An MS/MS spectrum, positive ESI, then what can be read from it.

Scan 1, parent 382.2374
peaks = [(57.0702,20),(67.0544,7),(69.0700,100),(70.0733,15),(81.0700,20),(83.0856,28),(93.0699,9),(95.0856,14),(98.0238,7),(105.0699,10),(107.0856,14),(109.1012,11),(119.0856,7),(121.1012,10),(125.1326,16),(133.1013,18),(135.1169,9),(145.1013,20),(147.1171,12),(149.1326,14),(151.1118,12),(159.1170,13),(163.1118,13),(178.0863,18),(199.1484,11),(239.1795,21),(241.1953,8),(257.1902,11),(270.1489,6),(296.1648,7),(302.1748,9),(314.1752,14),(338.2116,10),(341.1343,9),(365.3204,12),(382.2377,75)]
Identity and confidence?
Main product ions: 83.0856 C6H11+, 69.0700 C5H9+. The ion is C24H32NO3+. (p = 0.95). It comes off at 483 s.

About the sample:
Source: Alternaria
Acquired on: Q Exactive
This injection: time: 3 weeks; method: C18 reverse phase, positive ESI, Q Exactive; extract: ethyl acetate; material: fungal culture extract
Title: Chemical and Genetic Fungal Diversity
